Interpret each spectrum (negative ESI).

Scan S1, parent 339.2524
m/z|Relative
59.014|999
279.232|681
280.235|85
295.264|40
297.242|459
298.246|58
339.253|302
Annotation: Assigned ions: 297.242 C18H33O3-, 279.232 C18H31O2-, 59.014 C2H3O2-. The ion is C20H35O4-. Confidence 1.00. RT 4.9 min. CE 30.

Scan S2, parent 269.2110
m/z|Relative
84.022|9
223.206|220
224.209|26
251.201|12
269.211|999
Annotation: The ion is C16H29O3-. Confidence 1.00. RT 5.2 min. CE 30.

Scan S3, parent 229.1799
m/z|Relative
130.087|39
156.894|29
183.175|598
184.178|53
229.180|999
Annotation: The ion is C13H25O3-. Confidence 1.00. RT 4.9 min. CE 30.

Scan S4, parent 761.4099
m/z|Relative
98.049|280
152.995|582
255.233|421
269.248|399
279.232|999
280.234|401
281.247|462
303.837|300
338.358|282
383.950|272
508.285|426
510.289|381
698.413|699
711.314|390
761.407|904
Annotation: Not annotated. RT 5.2 min. CE 30.

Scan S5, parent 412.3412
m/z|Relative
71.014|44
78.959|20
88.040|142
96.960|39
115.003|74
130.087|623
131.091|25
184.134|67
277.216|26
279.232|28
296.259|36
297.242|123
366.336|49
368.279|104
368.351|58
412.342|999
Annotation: Peaks explained: 368.279 C21H38NO4-, 297.242 C18H33O3-, 184.134 C10H18NO2-, 130.087 C6H12NO2-, 115.003 C4H3O4-, 88.040 C3H6NO2-. The ion is C24H46NO4-. Confidence 1.00. RT 5.1 min. CE 30.

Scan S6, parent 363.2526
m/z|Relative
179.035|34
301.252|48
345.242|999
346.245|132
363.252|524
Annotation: Main product ions: 345.242 C22H33O3-, 301.252 C21H33O-. Ion C22H35O4-, likely [M-H]- of C22H36O4; structure open. Confidence 0.97. RT 4.9 min. CE 30.
Candidates for C22H36O4 [M-H]-, with the chance of each: 16,16-dimethyl Prostaglandin A1, CCCCC(C)(C)C(O)C=CC1C=CC(=O)C1CCCCCCC(=O)O, p=19%; not listed, p=81%

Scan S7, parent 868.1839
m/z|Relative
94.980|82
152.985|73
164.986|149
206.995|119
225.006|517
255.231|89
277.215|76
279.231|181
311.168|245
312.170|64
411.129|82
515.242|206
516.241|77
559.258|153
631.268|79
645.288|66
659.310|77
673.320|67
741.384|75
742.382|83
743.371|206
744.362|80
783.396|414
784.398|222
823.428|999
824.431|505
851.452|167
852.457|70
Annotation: Not annotated. RT 5.1 min. CE 30.

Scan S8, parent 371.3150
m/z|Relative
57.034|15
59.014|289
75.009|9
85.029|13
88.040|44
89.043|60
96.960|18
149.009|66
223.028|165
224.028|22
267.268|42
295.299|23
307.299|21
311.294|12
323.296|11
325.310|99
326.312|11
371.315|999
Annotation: The ion is C22H43O4-. Confidence 0.96. RT 5.0 min. CE 30.

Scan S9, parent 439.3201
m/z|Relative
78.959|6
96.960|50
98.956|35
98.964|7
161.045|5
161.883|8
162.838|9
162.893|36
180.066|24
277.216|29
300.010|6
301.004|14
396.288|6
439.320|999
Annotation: Unassigned. RT 5.0 min. CE 30.

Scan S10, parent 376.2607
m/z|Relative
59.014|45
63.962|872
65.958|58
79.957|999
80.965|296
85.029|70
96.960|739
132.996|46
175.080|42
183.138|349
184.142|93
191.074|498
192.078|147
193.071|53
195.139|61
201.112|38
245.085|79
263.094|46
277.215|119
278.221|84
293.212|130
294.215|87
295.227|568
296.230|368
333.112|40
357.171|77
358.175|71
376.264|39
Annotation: No confident match or formula. RT 4.9 min. CE 30.

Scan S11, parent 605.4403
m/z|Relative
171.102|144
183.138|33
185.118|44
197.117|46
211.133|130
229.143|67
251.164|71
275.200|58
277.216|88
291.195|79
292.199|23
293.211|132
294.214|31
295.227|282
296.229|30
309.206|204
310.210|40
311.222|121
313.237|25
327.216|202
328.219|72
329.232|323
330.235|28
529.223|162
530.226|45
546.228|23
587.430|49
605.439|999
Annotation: Tentative composition C36H61O7-. Confidence 0.56. RT 5.0 min. CE 30.

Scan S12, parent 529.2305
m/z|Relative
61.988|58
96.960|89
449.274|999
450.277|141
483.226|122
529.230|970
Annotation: Fragment formulas: 483.226 C21H39O10S-, 449.274 C22H41O9-. The ion is C22H41O12S-. Confidence 0.95. RT 5.1 min. CE 30.

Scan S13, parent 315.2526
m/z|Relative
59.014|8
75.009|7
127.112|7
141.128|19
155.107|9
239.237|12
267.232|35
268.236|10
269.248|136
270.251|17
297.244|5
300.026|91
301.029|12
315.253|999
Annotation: Assigned ions: 269.248 C17H33O2-, 267.232 C17H31O2-. The ion is C18H35O4-. Class: Fatty Acyls. Confidence 1.00. RT 4.9 min. CE 30.

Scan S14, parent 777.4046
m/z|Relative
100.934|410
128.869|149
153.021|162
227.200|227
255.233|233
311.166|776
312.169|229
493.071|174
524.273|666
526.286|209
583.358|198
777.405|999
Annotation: Unknown. RT 5.1 min. CE 30.

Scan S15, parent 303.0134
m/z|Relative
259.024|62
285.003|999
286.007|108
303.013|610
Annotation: Ion C14H7O8-, likely [M-H]- of C14H8O8; structure open. Confidence 0.99. RT 4.9 min. CE 30.
Candidates for C14H8O8 [M-H]-, with the chance of each: O=C(O)c1c(O)c(O)cc2oc3cc(O)cc(O)c3c(=O)c12 (in silico), p=15%; O=c1oc2c(O)c(O)cc3c2c2c(c(O)c(O)cc12)OC3O, p=4%; not listed, p=81%

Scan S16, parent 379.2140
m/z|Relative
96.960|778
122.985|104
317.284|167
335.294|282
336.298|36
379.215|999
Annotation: Ion C18H35O6S-, likely [M-H]- of C18H36O6S; structure open. Confidence 0.98. RT 4.9 min. CE 30.
Candidates for C18H36O6S [M-H]-, with the chance of each: 10-sulfooxyoctadecanoic acid, CCCCCCCCC(CCCCCCCCC(=O)O)OS(=O)(=O)O, p=12%; 9-sulfooxyoctadecanoic acid, CCCCCCCCCC(CCCCCCCC(=O)O)OS(=O)(=O)O, p=9%; CCCCCCC(CCCCCCCCCCC(=O)O)OS(=O)(=O)O (in silico), p=4%; not listed, p=75%

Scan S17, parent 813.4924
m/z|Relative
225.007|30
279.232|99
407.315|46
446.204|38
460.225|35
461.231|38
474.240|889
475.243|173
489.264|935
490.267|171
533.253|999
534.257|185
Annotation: No annotation. RT 5.2 min. CE 30.

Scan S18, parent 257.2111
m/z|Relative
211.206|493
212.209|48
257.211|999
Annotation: The ion is C15H29O3-. Class: Fatty Acyls. Confidence 1.00. RT 5.2 min. CE 30.

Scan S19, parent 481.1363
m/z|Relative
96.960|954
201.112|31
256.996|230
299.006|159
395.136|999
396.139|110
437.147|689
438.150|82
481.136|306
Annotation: Main product ions: 395.136 C16H27O9S-, 96.960 HO4S-. Ion C19H29O12S-, likely [M-H]- of C19H30O12S; structure open. Confidence 0.95. RT 5.1 min. CE 30.

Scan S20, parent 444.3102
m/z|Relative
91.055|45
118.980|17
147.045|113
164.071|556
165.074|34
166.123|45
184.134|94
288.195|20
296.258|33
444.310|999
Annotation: Fragment formulas: 296.258 C18H34NO2-, 164.071 C9H10NO2-, 147.045 C9H7O2-, 91.055 C7H7-. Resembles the [M-H]- spectrum of FA 18:1 amide of phenylalanine (m/z 428.3170); the precursor differs by +O. Ion C27H42NO4-, neutral C27H43NO4. The scaffold is a hypothesis. RT 5.0 min. CE 30.

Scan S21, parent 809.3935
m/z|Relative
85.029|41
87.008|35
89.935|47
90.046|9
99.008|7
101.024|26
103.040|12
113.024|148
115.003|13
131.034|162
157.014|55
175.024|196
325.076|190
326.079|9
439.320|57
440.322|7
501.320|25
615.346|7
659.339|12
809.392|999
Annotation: Fragments: 439.320 C29H43O3-, 325.076 C11H17O11-, 175.024 C6H7O6-, 157.014 C6H5O5-, 131.034 C5H7O4-, 113.024 C5H5O3-. Ion C41H61O16-, likely [M-H]- of C41H62O16; structure open. Confidence 0.99. RT 5.0 min. CE 30.

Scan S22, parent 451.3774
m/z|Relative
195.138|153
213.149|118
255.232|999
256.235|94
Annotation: Fragments: 255.232 C16H31O2-, 213.149 C12H21O3-, 195.138 C12H19O2-. Ion C28H51O4-, likely [M-H]- of C28H52O4; structure open. Confidence 0.98. RT 5.1 min. CE 30.
Candidates for C28H52O4 [M-H]-, with the chance of each: CCCC=CC(CCCCCC(=O)O)OC(=O)CCCCCCCCCCCCCCC (in silico), p=6%; CCCCCCC=CCC(CC(=O)O)OC(=O)CCCCCCCCCCCCCCC (in silico), p=4%; not listed, p=90%

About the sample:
Organism: Medicago sativa (alfalfa silage)
MS platform: Thermo Orbitrap Exploris 120
Preparation in this study: Freeze-dried silage extracted with methanol:acetonitrile:water (2:2:1) with internal standards, sonicated. Kinetex C18 UPLC, Orbitrap Exploris 120, positive and negative ESI, data-dependent MS/MS.
Sample: treatment: no inoculation (water spray control); method: negative mode; material: alfalfa silage; factor: No inoculation; sample source: CK Silage
Dataset: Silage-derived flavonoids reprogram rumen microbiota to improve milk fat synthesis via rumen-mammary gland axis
